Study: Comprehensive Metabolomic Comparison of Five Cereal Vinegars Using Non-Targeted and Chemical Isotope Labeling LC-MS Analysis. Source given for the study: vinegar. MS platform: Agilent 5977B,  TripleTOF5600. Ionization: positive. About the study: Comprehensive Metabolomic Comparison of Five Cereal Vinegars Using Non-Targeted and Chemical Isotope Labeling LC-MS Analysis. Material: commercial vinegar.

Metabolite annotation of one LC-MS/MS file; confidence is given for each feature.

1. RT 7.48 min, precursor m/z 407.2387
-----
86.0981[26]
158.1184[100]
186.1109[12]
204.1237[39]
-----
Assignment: Ion C18H35N2O8+, likely [2M+H]+ of C9H17NO4; structure open. Class: Carboxylic acids and derivatives. Another ion of the same compound would help confirm this.
Peaks:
- 158.1184 C8H16NO2+
- 204.1237 C9H18NO4+

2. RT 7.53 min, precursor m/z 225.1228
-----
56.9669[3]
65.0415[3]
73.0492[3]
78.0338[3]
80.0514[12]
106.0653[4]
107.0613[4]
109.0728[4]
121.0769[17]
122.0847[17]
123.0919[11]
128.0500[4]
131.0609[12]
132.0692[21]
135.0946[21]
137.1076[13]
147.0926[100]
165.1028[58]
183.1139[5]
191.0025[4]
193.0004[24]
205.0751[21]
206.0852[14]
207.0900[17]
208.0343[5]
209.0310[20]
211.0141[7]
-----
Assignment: Ion C11H17N2O3+, likely [M+H]+ of C11H16N2O3; structure open. Class: Diazines.
Peaks:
- 106.0653 C7H8N+ loss of C4H9NO3
- 107.0613 C6H7N2+ loss of C5H10O3
- 121.0769 C7H9N2+ loss of C4H8O3
- 122.0847 C7H10N2+•
- 123.0919 C7H11N2+ loss of C4H6O3
- 131.0609 C8H7N2+ loss of C3H10O3
- 132.0692 C8H8N2+•
- 137.1076 C8H13N2+ loss of C3H4O3
- 147.0926 C9H11N2+ loss of C2H6O3
- 165.1028 C9H13N2O+ loss of C2H4O2
- 183.1139 C9H15N2O2+ loss of C2H2O
- 207.0900 C11H13NO3+•

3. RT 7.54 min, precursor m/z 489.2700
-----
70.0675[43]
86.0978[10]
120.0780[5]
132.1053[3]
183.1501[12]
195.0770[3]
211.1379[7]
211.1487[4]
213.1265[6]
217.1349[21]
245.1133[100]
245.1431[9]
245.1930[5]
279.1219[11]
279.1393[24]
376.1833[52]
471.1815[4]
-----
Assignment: Ion C25H37N4O6+, likely [M+H]+ of C25H36N4O6; structure open. Class: Polypeptides.
Candidates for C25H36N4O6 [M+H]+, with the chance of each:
- 8% CCC(C)C(N)C(=O)N1CCCC1C(=O)N1CCCC1C(=O)NC(Cc1ccc(O)cc1)C(=O)O (in silico)
- 4% CC(C)CC(N)C(=O)N1CCCC1C(=O)N1CCCC1C(=O)NC(Cc1ccc(O)cc1)C(=O)O (in silico)
- 88% something else
Peaks:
- 120.0780 C3H10N3O2+
- 183.1501 C10H19N2O+
- 217.1349 C13H17N2O+
- 245.1133 C10H17N2O5+
- 279.1393 C19H19O2+

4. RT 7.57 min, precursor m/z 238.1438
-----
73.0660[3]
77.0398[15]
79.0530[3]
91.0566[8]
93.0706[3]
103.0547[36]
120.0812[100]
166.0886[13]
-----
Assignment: Ion C13H20NO3+, likely [M+H]+ of C13H19NO3; structure open. Class: Carboxylic acids and derivatives.
Peaks:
- 77.0398 C6H5+ loss of C7H15NO3
- 103.0547 C8H7+ loss of C5H13NO3
- 120.0812 C8H10N+ loss of C5H10O3

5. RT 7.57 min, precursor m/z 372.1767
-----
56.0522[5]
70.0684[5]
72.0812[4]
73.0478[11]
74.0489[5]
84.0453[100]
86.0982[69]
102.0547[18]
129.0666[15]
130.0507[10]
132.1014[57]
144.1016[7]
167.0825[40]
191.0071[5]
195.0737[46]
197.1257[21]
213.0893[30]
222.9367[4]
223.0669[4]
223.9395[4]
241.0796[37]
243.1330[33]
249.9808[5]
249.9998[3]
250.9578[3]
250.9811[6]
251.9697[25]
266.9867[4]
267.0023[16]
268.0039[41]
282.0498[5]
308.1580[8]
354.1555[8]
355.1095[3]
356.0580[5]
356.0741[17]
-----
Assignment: Composition C16H26N3O7+; not identified further. Class: Carboxylic acids and derivatives.
Candidates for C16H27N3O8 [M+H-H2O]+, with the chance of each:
- 10% Glu-Glu-Leu, CC(C)CC(NC(=O)C(CCC(=O)O)NC(=O)C(N)CCC(=O)O)C(=O)O
- 4% Glu-Glu-Ile, CCC(C)C(NC(=O)C(CCC(=O)O)NC(=O)C(N)CCC(=O)O)C(=O)O
- 86% something else
Peaks:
- 72.0812 C4H10N+
- 84.0453 C4H6NO+
- 102.0547 C4H8NO2+
- 129.0666 C5H9N2O2+
- 130.0507 C5H8NO3+
- 132.1014 C6H14NO2+
- 144.1016 C7H14NO2+
- 167.0825 C8H11N2O2+
- 243.1330 C11H19N2O4+ loss of C5H7NO3

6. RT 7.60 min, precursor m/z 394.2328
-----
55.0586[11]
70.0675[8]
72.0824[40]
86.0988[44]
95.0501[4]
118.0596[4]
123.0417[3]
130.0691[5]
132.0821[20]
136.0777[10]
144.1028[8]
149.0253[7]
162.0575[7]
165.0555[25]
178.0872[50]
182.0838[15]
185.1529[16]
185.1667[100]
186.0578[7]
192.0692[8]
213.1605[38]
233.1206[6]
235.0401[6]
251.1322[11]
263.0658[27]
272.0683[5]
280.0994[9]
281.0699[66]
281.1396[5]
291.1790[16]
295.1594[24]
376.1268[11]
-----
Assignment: Ion C20H32N3O5+, likely [M+H]+ of C20H31N3O5; structure open. Class: Polypeptides.
Peaks:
- 95.0501 C6H7O+
- 132.0821 C9H10N+
- 144.1028 C7H14NO2+
- 165.0555 C9H9O3+
- 178.0872 C10H12NO2+
- 182.0838 C12H10N2+•
- 185.1667 C10H21N2O+
- 213.1605 C11H21N2O2+ loss of C9H11NO3
- 251.1322 C17H17NO+•
- 281.1396 C15H21O5+ loss of C5H11N3
- 295.1594 C19H21NO2+•

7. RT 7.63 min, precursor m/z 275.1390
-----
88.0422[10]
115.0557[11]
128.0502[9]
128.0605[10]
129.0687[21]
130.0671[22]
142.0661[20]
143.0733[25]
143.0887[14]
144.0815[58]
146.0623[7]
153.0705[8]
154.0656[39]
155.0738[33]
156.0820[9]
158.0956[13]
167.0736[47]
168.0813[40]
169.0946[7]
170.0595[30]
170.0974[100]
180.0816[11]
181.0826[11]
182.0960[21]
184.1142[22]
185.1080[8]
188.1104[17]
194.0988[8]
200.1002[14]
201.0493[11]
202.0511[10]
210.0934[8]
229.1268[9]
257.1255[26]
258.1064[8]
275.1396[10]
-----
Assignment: Ion C15H19N2O3+, likely [M+H]+ of C15H18N2O3; structure open.
Peaks:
- 115.0557 C9H7+ loss of C6H12N2O3
- 128.0502 C9H6N+ loss of C6H13NO3
- 142.0661 C10H8N+ loss of C5H11NO3
- 143.0733 C10H9N+•
- 144.0815 C10H10N+ loss of C5H9NO3
- 153.0705 C12H9+ loss of C3H10N2O3
- 154.0656 C11H8N+ loss of C4H11NO3
- 155.0738 C11H9N+•
- 156.0820 C11H10N+ loss of C4H9NO3
- 167.0736 C12H9N+•
- 168.0813 C12H10N+ loss of C3H9NO3
- 170.0595 C11H8NO+ loss of C4H11NO2
- 170.0974 C12H12N+ loss of C3H7NO3
- 180.0816 C13H10N+ loss of C2H9NO3
- 182.0960 C13H12N+ loss of C2H7NO3
- 185.1080 C12H13N2+ loss of C3H6O3
- 202.0511 C11H8NO3+ loss of C4H11N
- 210.0934 C14H12NO+ loss of CH7NO2
- 275.1396 C15H19N2O3+ precursor

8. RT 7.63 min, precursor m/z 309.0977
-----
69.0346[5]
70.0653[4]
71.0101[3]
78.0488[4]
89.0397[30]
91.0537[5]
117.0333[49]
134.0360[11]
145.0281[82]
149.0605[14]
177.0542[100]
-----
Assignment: Composition C15H17O7+; not identified further.
Peaks:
- 69.0346 C4H5O+
- 89.0397 C7H5+
- 91.0537 C7H7+
- 117.0333 C8H5O+ loss of C7H12O6
- 134.0360 C8H6O2+•
- 145.0281 C9H5O2+ loss of C6H12O5
- 149.0605 C9H9O2+ loss of C6H8O5
- 177.0542 C10H9O3+ loss of C5H8O4

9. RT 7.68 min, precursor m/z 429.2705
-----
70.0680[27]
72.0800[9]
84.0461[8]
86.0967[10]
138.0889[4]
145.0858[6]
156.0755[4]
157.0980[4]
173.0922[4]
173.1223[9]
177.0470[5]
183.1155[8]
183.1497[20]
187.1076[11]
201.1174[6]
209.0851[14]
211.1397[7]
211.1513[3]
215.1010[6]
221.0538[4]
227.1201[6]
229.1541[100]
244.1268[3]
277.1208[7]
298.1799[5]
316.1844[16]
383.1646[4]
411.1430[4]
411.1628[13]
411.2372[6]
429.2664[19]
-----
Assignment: Ion C20H37N4O6+, likely [M+H]+ of C20H36N4O6; structure open.
Peaks:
- 72.0800 C4H10N+
- 86.0967 C5H12N+
- 138.0889 C3H12N3O3+
- 145.0858 C7H13O3+
- 183.1497 C10H19N2O+
- 187.1076 C8H15N2O3+
- 209.0851 C14H11NO+•
- 211.1397 C6H19N4O4+
- 221.0538 C5H9N4O6+
- 227.1201 C14H15N2O+
- 229.1541 C11H21N2O3+
- 298.1799 C19H24NO2+ loss of CH13N3O4

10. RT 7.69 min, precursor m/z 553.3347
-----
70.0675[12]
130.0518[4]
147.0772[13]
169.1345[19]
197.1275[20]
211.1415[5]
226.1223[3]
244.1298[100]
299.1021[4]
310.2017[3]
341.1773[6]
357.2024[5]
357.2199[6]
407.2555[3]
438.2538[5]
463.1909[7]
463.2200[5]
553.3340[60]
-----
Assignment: Ion C26H45N6O7+, likely [M+H]+ of C26H44N6O7; structure open. Class: Polypeptides.
Peaks:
- 147.0772 C5H11N2O3+
- 169.1345 C9H17N2O+
- 197.1275 C8H15N5O+•
- 211.1415 C6H19N4O4+
- 244.1298 C10H18N3O4+
- 341.1773 C10H25N6O7+
- 357.2024 C17H29N2O6+ loss of C9H16N4O
- 357.2199 C21H29N2O3+ loss of C5H16N4O4
- 438.2538 C24H32N5O3+ loss of C2H13NO4
- 553.3340 C26H45N6O7+ precursor

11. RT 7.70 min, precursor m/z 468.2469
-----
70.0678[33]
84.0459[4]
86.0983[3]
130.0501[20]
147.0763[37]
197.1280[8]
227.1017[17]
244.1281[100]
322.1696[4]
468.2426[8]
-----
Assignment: Ion C21H34N5O7+, likely [M+H]+ of C21H33N5O7; structure open. Class: Polypeptides.
Candidates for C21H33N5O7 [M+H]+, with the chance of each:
- 13% CCC(C)C(NC(=O)C1CCC(=O)N1)C(=O)N1CCCC1C(=O)NC(CCC(N)=O)C(=O)O (in silico)
- 5% CC(C)CC(NC(=O)C1CCC(=O)N1)C(=O)N1CCCC1C(=O)NC(CCC(N)=O)C(=O)O (in silico)
- 82% something else
Peaks:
- 130.0501 C5H8NO3+
- 147.0763 C5H11N2O3+
- 197.1280 C10H17N2O2+
- 244.1281 C10H18N3O4+
- 468.2426 C21H34N5O7+ precursor

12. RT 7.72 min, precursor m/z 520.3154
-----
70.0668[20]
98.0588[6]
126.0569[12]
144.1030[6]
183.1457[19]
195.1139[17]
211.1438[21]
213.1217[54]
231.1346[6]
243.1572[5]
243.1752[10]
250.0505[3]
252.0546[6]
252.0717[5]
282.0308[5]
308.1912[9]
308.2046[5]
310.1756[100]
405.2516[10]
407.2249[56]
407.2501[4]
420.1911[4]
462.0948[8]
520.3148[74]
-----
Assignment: Ion C26H42N5O6+, likely [M+H]+ of C26H41N5O6; structure open. Class: Polypeptides.
Candidates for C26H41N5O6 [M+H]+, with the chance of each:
- 12% CCC(C)C(N)C(=O)N1CCCC1C(=O)N1CCCC1C(=O)N1CCCC1C(=O)N1CCCC1C(=O)O (in silico)
- 8% CC(C)CC(N)C(=O)N1CCCC1C(=O)N1CCCC1C(=O)N1CCCC1C(=O)N1CCCC1C(=O)O (in silico)
- 80% something else
Peaks:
- 144.1030 C7H14NO2+
- 195.1139 C10H15N2O2+
- 211.1438 C11H19N2O2+
- 213.1217 C8H15N5O2+•
- 231.1346 C10H19N2O4+
- 243.1752 C17H23O+
- 252.0717 C9H10N5O4+
- 310.1756 C15H24N3O4+
- 405.2516 C21H33N4O4+ loss of C5H9NO2
- 420.1911 C19H26N5O6+ loss of C7H16
- 520.3148 C26H42N5O6+ precursor

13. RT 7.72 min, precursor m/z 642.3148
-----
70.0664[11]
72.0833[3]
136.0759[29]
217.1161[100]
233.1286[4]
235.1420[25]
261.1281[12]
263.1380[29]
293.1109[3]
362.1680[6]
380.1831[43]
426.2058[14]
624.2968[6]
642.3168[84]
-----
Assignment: Ion C32H44N5O9+, likely [M+H]+ of C32H43N5O9; structure open. Class: Polypeptides.
Candidates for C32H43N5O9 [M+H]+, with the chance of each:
- 11% CC(C)C(NC(=O)C(N)Cc1ccc(O)cc1)C(=O)NC(Cc1ccc(O)cc1)C(=O)N1CCCC1C(=O)NC(C(=O)O)C(C)O (in silico)
- 89% something else
Peaks:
- 70.0664 C4H8N+
- 136.0759 C8H10NO+
- 233.1286 C13H17N2O2+
- 261.1281 C19H17O+
- 362.1680 C13H24N5O7+
- 380.1831 C18H26N3O6+
- 426.2058 C23H28N3O5+
- 642.3168 C32H44N5O9+ precursor

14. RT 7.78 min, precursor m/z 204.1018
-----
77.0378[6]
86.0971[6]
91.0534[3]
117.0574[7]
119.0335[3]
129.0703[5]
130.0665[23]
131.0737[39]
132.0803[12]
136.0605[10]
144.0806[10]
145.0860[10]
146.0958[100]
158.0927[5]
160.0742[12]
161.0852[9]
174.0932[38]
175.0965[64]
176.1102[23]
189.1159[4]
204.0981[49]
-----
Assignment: Composition C12H14NO2+; not identified further.
Peaks:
- 77.0378 C6H5+ loss of C6H9NO2
- 129.0703 C10H9+ loss of C2H5NO2
- 130.0665 C9H8N+ loss of C3H6O2
- 131.0737 C9H9N+•
- 132.0803 C9H10N+ loss of C3H4O2
- 144.0806 C10H10N+ loss of C2H4O2
- 146.0958 C10H12N+ loss of C2H2O2

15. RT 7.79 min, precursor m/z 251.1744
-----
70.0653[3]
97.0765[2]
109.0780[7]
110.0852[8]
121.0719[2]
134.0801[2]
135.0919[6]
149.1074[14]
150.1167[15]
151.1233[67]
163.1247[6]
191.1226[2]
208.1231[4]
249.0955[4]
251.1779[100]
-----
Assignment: Composition C14H23N2O2+; not identified further.
Peaks:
- 135.0919 C8H11N2+ loss of C6H12O2
- 149.1074 C9H13N2+ loss of C5H10O2
- 150.1167 C9H14N2+•
- 151.1233 C9H15N2+ loss of C5H8O2
- 251.1779 C14H23N2O2+ precursor

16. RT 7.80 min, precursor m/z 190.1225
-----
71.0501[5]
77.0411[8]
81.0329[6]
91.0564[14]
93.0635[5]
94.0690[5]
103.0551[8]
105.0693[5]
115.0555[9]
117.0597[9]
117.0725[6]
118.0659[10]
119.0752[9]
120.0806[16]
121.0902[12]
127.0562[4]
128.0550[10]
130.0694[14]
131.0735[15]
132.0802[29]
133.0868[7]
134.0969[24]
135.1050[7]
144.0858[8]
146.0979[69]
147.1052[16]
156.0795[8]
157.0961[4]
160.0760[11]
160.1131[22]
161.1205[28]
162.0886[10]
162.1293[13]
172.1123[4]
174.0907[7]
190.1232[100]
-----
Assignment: Ion C12H16NO+, likely [M+H]+ of C12H15NO; structure open.
Peaks:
- 71.0501 C4H7O+ loss of C8H9N
- 81.0329 C5H5O+ loss of C7H11N
- 103.0551 C8H7+ loss of C4H9NO
- 105.0693 C8H9+ loss of C4H7NO
- 115.0555 C9H7+ loss of C3H9NO
- 118.0659 C8H8N+ loss of C4H8O
- 120.0806 C8H10N+ loss of C4H6O
- 131.0735 C9H9N+•
- 132.0802 C9H10N+ loss of C3H6O
- 134.0969 C9H12N+ loss of C3H4O
- 146.0979 C10H12N+ loss of C2H4O
- 147.1052 C10H13N+•
- 160.0760 C10H10NO+ loss of C2H6
- 160.1131 C11H14N+ loss of CH2O
- 161.1205 C11H15N+•
- 162.1293 C11H16N+ loss of CO
- 172.1123 C12H14N+ loss of H2O
- 174.0907 C11H12NO+ loss of CH4
- 190.1232 C12H16NO+ precursor

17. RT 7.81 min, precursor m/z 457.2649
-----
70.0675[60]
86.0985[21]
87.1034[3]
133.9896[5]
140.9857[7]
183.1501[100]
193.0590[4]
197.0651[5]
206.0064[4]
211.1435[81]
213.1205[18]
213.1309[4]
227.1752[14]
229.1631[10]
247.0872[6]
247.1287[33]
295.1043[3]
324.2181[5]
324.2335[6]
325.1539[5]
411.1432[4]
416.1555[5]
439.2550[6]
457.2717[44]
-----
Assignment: Ion C21H37N4O7+, likely [M+H]+ of C21H36N4O7; structure open.
Peaks:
- 183.1501 C10H19N2O+
- 206.0064 C4H4N3O7+
- 211.1435 C11H19N2O2+
- 213.1205 C5H17N4O5+
- 227.1752 C12H23N2O2+
- 247.0872 C16H11N2O+
- 247.1287 C10H19N2O5+
- 324.2181 C18H30NO4+ loss of C3H7N3O3
- 439.2550 C21H35N4O6+ loss of H2O
- 457.2717 C21H37N4O7+ precursor

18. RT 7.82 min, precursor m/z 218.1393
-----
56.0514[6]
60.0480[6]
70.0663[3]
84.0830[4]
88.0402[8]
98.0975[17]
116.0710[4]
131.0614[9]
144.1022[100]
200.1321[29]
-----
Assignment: Composition C10H20NO4+; not identified further. Class: Carboxylic acids and derivatives.
Peaks:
- 88.0402 C3H6NO2+ loss of C7H14O2
- 98.0975 C6H12N+ loss of C4H8O4
- 144.1022 C7H14NO2+ loss of C3H6O2
